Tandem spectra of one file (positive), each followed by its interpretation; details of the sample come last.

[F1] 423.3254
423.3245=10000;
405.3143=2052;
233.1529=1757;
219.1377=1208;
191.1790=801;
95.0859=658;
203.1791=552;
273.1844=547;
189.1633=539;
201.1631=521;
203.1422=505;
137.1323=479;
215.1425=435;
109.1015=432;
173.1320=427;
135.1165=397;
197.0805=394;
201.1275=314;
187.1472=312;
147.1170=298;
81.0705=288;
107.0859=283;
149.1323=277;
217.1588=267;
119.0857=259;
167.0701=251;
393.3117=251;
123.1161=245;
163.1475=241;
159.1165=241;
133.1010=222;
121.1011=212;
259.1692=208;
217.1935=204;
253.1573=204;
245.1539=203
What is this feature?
Ion formula C29H43O2+; adduct and structure open. May be an in-source fragment. Confidence 1.00. RT 5.0 min.

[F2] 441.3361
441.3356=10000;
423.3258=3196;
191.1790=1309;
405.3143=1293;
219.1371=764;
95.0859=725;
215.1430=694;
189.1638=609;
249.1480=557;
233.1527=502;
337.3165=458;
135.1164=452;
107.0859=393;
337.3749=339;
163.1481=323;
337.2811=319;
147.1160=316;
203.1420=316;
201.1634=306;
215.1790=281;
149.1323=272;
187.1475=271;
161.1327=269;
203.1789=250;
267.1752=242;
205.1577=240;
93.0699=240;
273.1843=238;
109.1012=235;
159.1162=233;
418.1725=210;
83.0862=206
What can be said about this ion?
Ion formula C29H45O3+; adduct and structure open. May be an in-source fragment. Confidence 1.00. RT 5.0 min.

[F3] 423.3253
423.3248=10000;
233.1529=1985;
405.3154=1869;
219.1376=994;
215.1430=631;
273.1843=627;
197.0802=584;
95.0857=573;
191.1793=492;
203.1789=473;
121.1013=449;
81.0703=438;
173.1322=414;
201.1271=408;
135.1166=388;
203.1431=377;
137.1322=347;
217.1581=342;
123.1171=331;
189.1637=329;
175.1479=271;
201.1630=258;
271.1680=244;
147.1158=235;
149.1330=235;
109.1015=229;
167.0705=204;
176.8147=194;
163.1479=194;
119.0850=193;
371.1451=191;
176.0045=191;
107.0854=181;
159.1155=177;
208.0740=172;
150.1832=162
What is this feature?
Ion formula C29H43O2+; adduct and structure open. May be an in-source fragment. Confidence 1.00. RT 5.0 min.

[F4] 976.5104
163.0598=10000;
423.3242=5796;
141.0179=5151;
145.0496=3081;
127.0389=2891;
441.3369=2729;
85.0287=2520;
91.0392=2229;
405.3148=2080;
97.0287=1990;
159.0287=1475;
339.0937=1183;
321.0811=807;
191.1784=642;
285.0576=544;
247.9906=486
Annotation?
C47H78NO20+; most likely C47H74O20 as [M+NH4]+. No structure assigned. Confidence 0.98. RT 5.1 min.

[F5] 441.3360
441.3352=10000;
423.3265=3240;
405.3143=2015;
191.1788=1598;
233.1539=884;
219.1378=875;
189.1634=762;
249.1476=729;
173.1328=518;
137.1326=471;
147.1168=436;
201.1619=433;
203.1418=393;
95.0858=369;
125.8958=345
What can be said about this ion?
Ion formula C29H45O3+; adduct and structure open. May be an in-source fragment. Confidence 1.00. RT 5.1 min.

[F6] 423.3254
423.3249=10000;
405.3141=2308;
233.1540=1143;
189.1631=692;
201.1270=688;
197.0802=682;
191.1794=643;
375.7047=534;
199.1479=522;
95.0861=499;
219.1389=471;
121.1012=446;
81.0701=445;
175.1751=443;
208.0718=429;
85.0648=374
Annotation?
Ion formula C29H43O2+; adduct and structure open. May be an in-source fragment. Confidence 0.91. RT 5.1 min.

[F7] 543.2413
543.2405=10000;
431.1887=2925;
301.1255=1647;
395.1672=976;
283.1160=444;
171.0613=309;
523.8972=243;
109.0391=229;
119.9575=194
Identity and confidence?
C24H40NaO12+; most likely C24H40O12 as [M+Na]+. No structure assigned. Likely class: Organooxygen compounds. Confidence 0.97. RT 5.1 min.

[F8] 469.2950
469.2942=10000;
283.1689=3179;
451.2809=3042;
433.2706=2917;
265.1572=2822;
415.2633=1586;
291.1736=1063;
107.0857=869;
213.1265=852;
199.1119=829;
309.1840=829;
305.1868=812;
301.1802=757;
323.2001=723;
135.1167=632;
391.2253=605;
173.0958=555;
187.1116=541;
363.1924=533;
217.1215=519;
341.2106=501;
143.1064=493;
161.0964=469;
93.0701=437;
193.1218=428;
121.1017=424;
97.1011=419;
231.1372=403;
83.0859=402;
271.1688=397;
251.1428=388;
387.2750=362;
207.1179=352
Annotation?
Ion formula C29H41O5+; adduct and structure open. Confidence 0.94. RT 5.1 min.

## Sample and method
Source: Camellia japonica
MS platform: Orbitrap Fusion
Study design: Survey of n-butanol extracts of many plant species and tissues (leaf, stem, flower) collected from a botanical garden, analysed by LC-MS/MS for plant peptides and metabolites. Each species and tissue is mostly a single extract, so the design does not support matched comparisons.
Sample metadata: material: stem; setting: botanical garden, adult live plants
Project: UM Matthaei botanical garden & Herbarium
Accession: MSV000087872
